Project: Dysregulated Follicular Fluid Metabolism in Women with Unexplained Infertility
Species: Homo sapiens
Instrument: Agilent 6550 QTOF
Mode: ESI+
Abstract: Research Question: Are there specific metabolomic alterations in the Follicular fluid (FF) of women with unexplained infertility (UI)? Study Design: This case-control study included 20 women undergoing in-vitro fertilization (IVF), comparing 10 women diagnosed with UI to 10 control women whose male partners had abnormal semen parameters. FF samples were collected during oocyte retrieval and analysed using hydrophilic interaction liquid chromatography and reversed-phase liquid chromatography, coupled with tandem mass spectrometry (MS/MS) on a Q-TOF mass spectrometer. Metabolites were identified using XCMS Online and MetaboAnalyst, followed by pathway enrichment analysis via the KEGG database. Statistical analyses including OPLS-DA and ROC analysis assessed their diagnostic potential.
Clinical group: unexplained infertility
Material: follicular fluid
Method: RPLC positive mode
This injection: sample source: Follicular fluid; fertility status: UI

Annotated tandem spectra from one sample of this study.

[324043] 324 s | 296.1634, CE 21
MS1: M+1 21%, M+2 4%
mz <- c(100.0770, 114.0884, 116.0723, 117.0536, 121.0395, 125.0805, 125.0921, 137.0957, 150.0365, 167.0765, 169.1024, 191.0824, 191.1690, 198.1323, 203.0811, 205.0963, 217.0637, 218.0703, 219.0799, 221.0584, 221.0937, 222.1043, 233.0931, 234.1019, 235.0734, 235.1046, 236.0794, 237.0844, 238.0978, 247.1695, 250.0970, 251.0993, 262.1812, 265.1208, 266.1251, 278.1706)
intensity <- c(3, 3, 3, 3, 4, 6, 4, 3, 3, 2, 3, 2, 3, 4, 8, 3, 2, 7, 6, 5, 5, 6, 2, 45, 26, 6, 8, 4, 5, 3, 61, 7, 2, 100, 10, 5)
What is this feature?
The ion is C19H22NO2+. Likely class: Aporphines.
Annotated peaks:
219.0799 C16H11O+ (C3H11NO lost)
234.1019 C17H14O+•
250.0970 C17H14O2+•
265.1208 C18H17O2+ (CH5N lost)

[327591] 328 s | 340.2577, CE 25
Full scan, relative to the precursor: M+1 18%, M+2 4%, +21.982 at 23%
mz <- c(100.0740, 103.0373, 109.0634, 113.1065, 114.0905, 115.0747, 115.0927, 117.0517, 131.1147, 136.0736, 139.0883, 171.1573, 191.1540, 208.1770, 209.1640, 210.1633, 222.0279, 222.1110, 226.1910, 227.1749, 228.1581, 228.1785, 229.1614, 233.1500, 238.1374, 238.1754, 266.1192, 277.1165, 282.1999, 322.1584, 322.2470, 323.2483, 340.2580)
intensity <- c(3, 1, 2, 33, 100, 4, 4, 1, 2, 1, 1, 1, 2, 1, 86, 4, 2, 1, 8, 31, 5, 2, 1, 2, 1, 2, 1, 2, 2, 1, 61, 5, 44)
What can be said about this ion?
Ion C18H34N3O3+, likely [M+H]+ of C18H33N3O3; structure open. Likely class: Lactams.
Annotated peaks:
113.1065 C6H13N2+
114.0905 C6H12NO+
209.1640 C12H21N2O+
226.1910 C12H24N3O+
227.1749 C12H23N2O2+
228.1581 C12H22NO3+
322.2470 C18H32N3O2+ (H2O lost)
340.2580 C18H34N3O3+ precursor
Ranked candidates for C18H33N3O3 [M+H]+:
56% O=C1CCCCCNC(=O)CCCCCNC(=O)CCCCCN1
44% not listed

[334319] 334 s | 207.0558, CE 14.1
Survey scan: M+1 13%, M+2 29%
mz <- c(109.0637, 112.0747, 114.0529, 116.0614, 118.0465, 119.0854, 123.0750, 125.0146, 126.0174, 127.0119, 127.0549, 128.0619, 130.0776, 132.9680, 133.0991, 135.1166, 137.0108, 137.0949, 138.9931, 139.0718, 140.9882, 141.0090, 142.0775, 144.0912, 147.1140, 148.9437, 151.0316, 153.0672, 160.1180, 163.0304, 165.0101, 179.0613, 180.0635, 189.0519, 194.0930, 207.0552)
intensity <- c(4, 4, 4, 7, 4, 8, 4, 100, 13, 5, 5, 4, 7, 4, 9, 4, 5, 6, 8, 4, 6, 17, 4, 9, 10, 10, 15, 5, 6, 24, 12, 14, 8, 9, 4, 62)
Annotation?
The ion is C12H12ClO+. May be an in-source fragment.
Annotated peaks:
109.0637 C7H9O+ (C5H3Cl lost)
119.0854 C9H11+ (C3HClO lost)
125.0146 C7H6Cl+ (C5H6O lost)
138.9931 C7H4ClO+ (C5H8 lost)
141.0090 C7H6ClO+ (C5H6 lost)
163.0304 C10H8Cl+ (C2H4O lost)
165.0101 C9H6ClO+ (C3H6 lost)
179.0613 C11H12Cl+ (CO lost)
207.0552 C12H12ClO+ precursor

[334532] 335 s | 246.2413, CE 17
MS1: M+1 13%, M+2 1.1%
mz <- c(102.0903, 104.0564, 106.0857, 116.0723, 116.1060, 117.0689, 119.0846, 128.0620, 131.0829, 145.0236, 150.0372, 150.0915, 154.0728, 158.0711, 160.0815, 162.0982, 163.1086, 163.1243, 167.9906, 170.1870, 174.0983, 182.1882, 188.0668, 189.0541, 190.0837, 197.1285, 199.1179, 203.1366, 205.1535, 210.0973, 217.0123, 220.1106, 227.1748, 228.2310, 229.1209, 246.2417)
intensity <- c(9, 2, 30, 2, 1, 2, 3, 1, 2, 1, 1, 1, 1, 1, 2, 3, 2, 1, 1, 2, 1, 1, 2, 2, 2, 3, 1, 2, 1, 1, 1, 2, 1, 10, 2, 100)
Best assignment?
The ion is C14H32NO2+.
Annotated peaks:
102.0903 C5H12NO+
106.0857 C4H12NO2+
228.2310 C14H30NO+ (H2O lost)
246.2417 C14H32NO2+ precursor
Ranked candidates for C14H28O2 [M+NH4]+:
30% Myristic acid, CCCCCCCCCCCCCC(=O)O
70% not listed

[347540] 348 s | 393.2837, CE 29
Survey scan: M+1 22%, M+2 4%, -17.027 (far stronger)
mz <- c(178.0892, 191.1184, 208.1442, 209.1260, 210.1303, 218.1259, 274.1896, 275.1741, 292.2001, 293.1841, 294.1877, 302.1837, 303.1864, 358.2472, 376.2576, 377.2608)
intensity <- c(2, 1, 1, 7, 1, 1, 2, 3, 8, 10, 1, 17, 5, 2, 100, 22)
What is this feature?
Ion C21H37N4O3+, likely [M+NH4]+ of C21H33N3O3; structure open. Likely class: Benzene and substituted derivatives.
Annotated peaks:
292.2001 C16H26N3O2+
293.1841 C16H25N2O3+
376.2576 C21H34N3O3+ (NH3 lost)
Ranked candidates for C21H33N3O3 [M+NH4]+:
55% CC(C)(C)C(=O)Nc1cc(NC(=O)C(C)(C)C)cc(NC(=O)C(C)(C)C)c1
5% N-[3,5-bis(2-methylbutanoylamino)phenyl]-2-methylbutanamide, CCC(C)C(=O)Nc1cc(NC(=O)C(C)CC)cc(NC(=O)C(C)CC)c1
40% not listed

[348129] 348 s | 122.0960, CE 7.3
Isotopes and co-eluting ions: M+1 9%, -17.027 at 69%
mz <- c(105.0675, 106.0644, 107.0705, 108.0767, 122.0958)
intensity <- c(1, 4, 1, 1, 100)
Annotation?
Ion C8H12N+, likely [M+H]+ of C8H11N; structure open.
Annotated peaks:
106.0644 C7H8N+ (CH4 lost)
122.0958 C8H12N+ precursor
Ranked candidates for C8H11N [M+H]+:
34% N,N-Dimethylaniline, CN(C)c1ccccc1
5% 2,4-Dimethylaniline, Cc1ccc(N)c(C)c1
4% 3,5-Xylidine, Cc1cc(C)cc(N)c1
57% not listed

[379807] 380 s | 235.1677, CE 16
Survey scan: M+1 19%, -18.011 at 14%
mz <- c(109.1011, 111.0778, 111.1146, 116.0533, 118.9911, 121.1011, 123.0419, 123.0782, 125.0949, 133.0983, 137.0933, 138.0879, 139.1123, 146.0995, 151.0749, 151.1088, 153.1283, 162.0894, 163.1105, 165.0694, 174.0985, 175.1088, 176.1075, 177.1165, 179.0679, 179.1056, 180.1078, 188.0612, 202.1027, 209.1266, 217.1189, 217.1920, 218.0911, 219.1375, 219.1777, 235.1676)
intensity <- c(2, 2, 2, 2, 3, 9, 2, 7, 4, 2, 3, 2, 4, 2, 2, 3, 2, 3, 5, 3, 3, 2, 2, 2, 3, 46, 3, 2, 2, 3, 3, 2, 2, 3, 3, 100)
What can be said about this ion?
The ion is C15H23O2+.
Annotated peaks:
109.1011 C8H13+
121.1011 C9H13+
125.0949 C8H13O+
151.0749 C9H11O2+ (C6H12 lost)
163.1105 C11H15O+ (C4H8O lost)
179.1056 C11H15O2+ (C4H8 lost)
219.1375 C14H19O2+ (CH4 lost)
235.1676 C15H23O2+ precursor

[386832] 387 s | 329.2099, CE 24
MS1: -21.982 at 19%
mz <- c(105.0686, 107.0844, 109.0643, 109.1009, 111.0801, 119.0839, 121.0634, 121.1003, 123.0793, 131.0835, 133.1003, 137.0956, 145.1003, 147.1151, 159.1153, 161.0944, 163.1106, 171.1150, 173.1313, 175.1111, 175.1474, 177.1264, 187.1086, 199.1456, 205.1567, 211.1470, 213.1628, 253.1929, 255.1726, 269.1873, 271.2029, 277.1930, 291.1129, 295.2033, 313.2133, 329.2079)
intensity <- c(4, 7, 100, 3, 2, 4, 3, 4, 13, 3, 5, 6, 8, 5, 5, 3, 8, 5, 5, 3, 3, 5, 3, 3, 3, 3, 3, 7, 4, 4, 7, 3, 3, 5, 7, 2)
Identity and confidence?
Ion C21H29O3+, likely [M+H]+ of C21H28O3; structure open. Likely class: Steroids and steroid derivatives.
Annotated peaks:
107.0844 C8H11+
109.0643 C7H9O+
121.1003 C9H13+
123.0793 C8H11O+
133.1003 C10H13+
137.0956 C9H13O+
145.1003 C11H13+
147.1151 C11H15+
159.1153 C12H15+
163.1106 C11H15O+
171.1150 C13H15+
173.1313 C13H17+
177.1264 C12H17O+
253.1929 C19H25+ (C2H4O3 lost)
271.2029 C19H27O+ (C2H2O2 lost)
329.2079 C21H29O3+ precursor
Ranked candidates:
22% CC(=O)C12OC1CC1C3CCC4=CC(=O)CCC4(C)C3CCC12C as [M+H]+
12% CC12CCC(=O)C=C1CCC1C2CCC2(C)C1CCC21OCC1=O as [M+H]+
6% CC(=O)C1(OO)CCC2C3CCC4=CC(=O)CCC4(C)C3CCC21C as [M+H-H2O]+
5% 21-Hydroxypregna-4,16-diene-3,20-dione, CC12CCC(=O)C=C1CCC1C2CCC2(C)C(C(=O)CO)=CCC12 as [M+H]+
55% not listed

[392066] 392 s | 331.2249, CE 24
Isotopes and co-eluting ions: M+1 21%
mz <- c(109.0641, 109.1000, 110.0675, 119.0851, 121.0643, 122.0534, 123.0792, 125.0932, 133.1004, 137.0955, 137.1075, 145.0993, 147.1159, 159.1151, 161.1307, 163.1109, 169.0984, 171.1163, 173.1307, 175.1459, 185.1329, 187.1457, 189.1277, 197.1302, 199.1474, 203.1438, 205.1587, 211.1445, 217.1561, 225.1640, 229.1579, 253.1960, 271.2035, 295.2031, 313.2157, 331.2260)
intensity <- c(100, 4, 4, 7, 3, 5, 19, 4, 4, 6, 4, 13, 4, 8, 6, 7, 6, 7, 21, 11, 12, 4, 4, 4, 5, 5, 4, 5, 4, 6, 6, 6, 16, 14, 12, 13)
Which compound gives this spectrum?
C21H30O3, [M+H]+: hydroxyprogesterone or an isomer (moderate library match). C1(=O)C=C2CCC3C(CCC4(C)C3CCC4(O)C(C)=O)C2(C)CC1 The spectrum does not separate it from 17alpha-hydroxyprogesterone (CC(=O)C1(O)CCC2C3CC=C4CC(=O)CCC4(C)C3CCC21C).
Annotated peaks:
109.0641 C7H9O+
119.0851 C9H11+
123.0792 C8H11O+
133.1004 C10H13+
137.0955 C9H13O+
145.0993 C11H13+
147.1159 C11H15+
159.1151 C12H15+
161.1307 C12H17+
163.1109 C11H15O+
171.1163 C13H15+
173.1307 C13H17+
199.1474 C15H19+
229.1579 C16H21O+
271.2035 C19H27O+ (C2H4O2 lost)
295.2031 C21H27O+ (2 H2O lost)
313.2157 C21H29O2+ (H2O lost)
331.2260 C21H31O3+ precursor

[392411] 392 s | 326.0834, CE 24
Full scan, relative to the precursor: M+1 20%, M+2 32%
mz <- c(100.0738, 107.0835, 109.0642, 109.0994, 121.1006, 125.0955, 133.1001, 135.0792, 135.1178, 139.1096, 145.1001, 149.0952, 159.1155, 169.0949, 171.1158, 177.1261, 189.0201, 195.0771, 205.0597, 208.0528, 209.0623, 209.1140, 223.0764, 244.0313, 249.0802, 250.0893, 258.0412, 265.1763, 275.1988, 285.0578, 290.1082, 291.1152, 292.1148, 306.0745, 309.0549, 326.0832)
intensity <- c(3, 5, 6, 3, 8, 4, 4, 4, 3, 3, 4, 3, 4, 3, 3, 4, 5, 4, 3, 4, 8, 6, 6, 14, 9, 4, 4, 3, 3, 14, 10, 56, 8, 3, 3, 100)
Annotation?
Tentative: Midazolam (C18H13ClFN3, [M+H]+), Cc1ncc2n1-c1ccc(Cl)cc1C(c1ccccc1F)=NC2, or a close isomer.
Annotated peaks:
189.0201 C10H6ClN2+
209.0623 C14H8FN+•
244.0313 C14H8ClFN+ (C4H6N2 lost)
249.0802 C16H10FN2+ (C2H4ClN lost)
285.0578 C16H11ClFN2+ (C2H3N lost)
290.1082 C18H13FN3+ (HCl lost)
291.1152 C18H14FN3+•
326.0832 C18H14ClFN3+ precursor

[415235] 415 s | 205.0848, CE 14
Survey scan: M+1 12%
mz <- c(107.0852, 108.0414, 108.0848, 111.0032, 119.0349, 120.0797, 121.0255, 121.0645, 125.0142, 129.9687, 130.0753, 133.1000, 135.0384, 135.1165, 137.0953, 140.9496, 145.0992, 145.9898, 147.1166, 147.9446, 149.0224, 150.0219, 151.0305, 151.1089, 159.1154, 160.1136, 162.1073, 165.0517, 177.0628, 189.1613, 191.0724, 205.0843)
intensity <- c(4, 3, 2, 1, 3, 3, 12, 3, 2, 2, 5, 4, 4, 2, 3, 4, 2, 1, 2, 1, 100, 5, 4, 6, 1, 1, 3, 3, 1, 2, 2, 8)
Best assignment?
The ion is C12H13O3+.
Annotated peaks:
149.0224 C8H5O3+ (C4H8 lost)
205.0843 C12H13O3+ precursor

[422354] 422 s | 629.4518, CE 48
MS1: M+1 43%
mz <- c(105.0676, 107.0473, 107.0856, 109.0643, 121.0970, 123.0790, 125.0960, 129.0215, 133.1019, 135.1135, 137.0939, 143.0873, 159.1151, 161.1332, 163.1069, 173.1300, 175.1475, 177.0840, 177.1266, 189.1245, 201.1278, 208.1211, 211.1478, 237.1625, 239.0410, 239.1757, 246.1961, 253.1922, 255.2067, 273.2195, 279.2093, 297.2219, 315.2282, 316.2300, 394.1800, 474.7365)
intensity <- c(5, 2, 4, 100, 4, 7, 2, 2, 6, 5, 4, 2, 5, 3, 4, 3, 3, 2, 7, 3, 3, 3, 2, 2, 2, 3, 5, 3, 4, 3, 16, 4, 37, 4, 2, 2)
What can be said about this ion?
The ion is C42H61O4+.
Annotated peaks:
107.0856 C8H11+
109.0643 C7H9O+
123.0790 C8H11O+
159.1151 C12H15+
177.1266 C12H17O+
279.2093 C21H27+
Ranked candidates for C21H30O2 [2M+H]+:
30% progesterone, CC(=O)C1CCC2C3CCC4=CC(=O)CCC4(C)C3CCC12C
10% CC(=O)C1CCC2C1CCC1(C)C2CCC2=CC(=O)CCC21C
6% CC1OC12CCC1C3CCC4=CC(=O)CCC4(C)C3CCC12C
6% C=C1CCC(O)CC1=CC=C1CCCC2(C)C(C(C)=O)CCC12
4% CC(=O)C1CCC2C3CCC4=CCC(=O)CC4(C)C3CCC12C
44% not listed

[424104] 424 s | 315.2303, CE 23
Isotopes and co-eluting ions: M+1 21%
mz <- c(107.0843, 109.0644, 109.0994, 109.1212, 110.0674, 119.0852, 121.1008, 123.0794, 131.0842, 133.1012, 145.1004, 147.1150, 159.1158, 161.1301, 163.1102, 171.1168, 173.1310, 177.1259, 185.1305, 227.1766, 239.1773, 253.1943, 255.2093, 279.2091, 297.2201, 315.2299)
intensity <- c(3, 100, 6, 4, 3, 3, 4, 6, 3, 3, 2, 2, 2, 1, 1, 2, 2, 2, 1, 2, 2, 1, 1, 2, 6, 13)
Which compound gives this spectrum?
The ion is C21H31O2+. May be an in-source fragment.
Annotated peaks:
109.0644 C7H9O+
123.0794 C8H11O+
297.2201 C21H29O+ (H2O lost)
315.2299 C21H31O2+ precursor

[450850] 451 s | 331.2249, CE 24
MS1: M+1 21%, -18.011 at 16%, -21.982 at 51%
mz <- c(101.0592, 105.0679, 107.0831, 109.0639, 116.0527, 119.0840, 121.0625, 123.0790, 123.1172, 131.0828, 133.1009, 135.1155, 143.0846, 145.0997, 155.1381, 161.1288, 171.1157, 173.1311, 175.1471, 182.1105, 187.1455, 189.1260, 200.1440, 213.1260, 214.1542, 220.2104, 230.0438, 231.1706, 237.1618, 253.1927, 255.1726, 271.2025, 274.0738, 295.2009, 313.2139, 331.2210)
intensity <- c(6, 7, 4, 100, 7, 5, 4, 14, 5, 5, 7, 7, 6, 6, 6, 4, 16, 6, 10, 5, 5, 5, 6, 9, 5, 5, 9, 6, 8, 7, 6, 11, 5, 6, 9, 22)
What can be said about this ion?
The ion is C21H31O3+. Likely class: Steroids and steroid derivatives.
Annotated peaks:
101.0592 C5H9O2+
109.0639 C7H9O+
119.0840 C9H11+
123.0790 C8H11O+
133.1009 C10H13+
135.1155 C10H15+
143.0846 C11H11+
145.0997 C11H13+
171.1157 C13H15+
173.1311 C13H17+
175.1471 C13H19+
189.1260 C13H17O+
213.1260 C15H17O+
237.1618 C18H21+ (C3H10O3 lost)
253.1927 C19H25+ (C2H6O3 lost)
255.1726 C18H23O+ (C3H8O2 lost)
313.2139 C21H29O2+ (H2O lost)
331.2210 C21H31O3+ precursor

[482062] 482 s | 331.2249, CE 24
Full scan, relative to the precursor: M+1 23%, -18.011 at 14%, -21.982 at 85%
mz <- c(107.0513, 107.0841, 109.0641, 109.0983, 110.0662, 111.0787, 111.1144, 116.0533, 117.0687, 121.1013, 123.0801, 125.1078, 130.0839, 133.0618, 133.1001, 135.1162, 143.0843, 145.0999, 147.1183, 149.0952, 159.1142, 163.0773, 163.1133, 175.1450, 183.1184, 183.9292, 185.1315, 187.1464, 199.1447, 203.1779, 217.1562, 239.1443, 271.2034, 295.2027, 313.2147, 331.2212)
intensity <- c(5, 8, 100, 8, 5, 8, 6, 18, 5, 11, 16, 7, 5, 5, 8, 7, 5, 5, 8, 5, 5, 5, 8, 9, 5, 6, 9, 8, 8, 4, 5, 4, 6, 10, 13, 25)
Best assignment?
The ion is C21H31O3+. Likely class: Steroids and steroid derivatives.
Annotated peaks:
107.0841 C8H11+
109.0641 C7H9O+
117.0687 C9H9+
121.1013 C9H13+
123.0801 C8H11O+
133.1001 C10H13+
135.1162 C10H15+
143.0843 C11H11+
145.0999 C11H13+
149.0952 C10H13O+
185.1315 C14H17+
187.1464 C14H19+
203.1779 C15H23+
271.2034 C19H27O+ (C2H4O2 lost)
295.2027 C21H27O+ (2 H2O lost)
313.2147 C21H29O2+ (H2O lost)
331.2212 C21H31O3+ precursor
Ranked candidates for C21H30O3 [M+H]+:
10% 16alpha-hydroxyprogesterone, CC(=O)C1C(O)CC2C3CCC4=CC(=O)CCC4(C)C3CCC21C
10% hydroxyprogesterone, CC(=O)C1(O)CCC2C3CCC4=CC(=O)CCC4(C)C3CCC21C
7% COC(=O)C1CCC2C3CCC4=CC(=O)CCC4(C)C3CCC12C
73% not listed

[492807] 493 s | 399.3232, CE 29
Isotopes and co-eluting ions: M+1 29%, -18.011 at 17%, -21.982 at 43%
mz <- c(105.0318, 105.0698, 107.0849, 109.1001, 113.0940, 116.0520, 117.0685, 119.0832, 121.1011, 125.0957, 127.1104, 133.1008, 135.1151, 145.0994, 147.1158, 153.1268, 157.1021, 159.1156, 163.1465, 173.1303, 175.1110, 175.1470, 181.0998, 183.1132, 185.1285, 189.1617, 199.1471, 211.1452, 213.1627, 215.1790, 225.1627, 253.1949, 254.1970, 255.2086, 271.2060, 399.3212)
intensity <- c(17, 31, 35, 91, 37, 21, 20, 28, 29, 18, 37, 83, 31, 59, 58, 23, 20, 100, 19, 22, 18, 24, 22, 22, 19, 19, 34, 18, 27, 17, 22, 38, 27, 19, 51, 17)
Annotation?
The ion is C27H43O2+.
Annotated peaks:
105.0698 C8H9+
107.0849 C8H11+
109.1001 C8H13+
117.0685 C9H9+
121.1011 C9H13+
125.0957 C8H13O+
127.1104 C8H15O+
133.1008 C10H13+
135.1151 C10H15+
145.0994 C11H13+
147.1158 C11H15+
153.1268 C10H17O+
159.1156 C12H15+
163.1465 C12H19+
175.1110 C12H15O+
175.1470 C13H19+
181.0998 C14H13+
189.1617 C14H21+
199.1471 C15H19+
213.1627 C16H21+
215.1790 C16H23+
225.1627 C17H21+
255.2086 C19H27+
399.3212 C27H43O2+ precursor

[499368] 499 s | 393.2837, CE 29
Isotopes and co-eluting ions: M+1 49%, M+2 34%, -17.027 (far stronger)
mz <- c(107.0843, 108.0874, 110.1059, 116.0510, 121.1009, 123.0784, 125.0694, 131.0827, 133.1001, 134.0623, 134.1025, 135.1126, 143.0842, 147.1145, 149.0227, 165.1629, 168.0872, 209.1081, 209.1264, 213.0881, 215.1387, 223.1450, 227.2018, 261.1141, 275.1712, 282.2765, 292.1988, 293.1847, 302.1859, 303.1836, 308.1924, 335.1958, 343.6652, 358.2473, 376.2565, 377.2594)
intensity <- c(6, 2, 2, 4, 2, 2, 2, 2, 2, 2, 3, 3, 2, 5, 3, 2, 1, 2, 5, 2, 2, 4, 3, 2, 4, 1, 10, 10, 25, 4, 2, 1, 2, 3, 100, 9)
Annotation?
Ion C21H37N4O3+, likely [M+NH4]+ of C21H33N3O3; structure open.
Annotated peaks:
107.0843 C8H11+
209.1264 C11H17N2O2+
292.1988 C16H26N3O2+
293.1847 C16H25N2O3+
302.1859 C19H26O3+•
376.2565 C21H34N3O3+ (NH3 lost)
Ranked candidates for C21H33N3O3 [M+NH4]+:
52% CC(C)(C)C(=O)Nc1cc(NC(=O)C(C)(C)C)cc(NC(=O)C(C)(C)C)c1
5% N-[3,5-bis(2-methylbutanoylamino)phenyl]-2-methylbutanamide, CCC(C)C(=O)Nc1cc(NC(=O)C(C)CC)cc(NC(=O)C(C)CC)c1
43% not listed

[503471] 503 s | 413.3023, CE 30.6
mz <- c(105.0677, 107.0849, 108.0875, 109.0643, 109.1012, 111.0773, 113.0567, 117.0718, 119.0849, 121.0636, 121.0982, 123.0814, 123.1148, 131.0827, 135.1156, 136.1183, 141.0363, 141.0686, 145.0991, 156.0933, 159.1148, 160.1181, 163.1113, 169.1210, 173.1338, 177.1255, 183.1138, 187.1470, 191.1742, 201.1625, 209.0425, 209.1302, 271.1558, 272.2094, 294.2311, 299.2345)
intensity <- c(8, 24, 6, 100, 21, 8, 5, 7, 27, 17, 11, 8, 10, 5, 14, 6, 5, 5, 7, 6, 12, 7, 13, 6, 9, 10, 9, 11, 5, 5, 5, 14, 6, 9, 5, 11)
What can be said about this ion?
Ion C27H41O3+, likely [M+H]+ of C27H40O3; structure open.
Annotated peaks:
107.0849 C8H11+
109.0643 C7H9O+
109.1012 C8H13+
119.0849 C9H11+
121.0636 C8H9O+
135.1156 C10H15+
141.0686 C11H9+
163.1113 C11H15O+
169.1210 C10H17O2+
177.1255 C12H17O+
187.1470 C14H19+
201.1625 C15H21+
209.1302 C16H17+
299.2345 C21H31O+
Ranked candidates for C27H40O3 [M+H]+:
7% spirost-4-en-3-one, CC1CCC2(OC1)OC1CC3C4CCC5=CC(=O)CCC5(C)C4CCC3(C)C1C2C
6% Testosterone cypionate, CC12CCC(=O)C=C1CCC1C2CCC2(C)C(OC(=O)CCC3CCCC3)CCC12
4% CC(CCCC(C)C1C=CC2C3CCC4=CC(=O)CCC4(C)C3CCC12C)C(=O)O
83% not listed
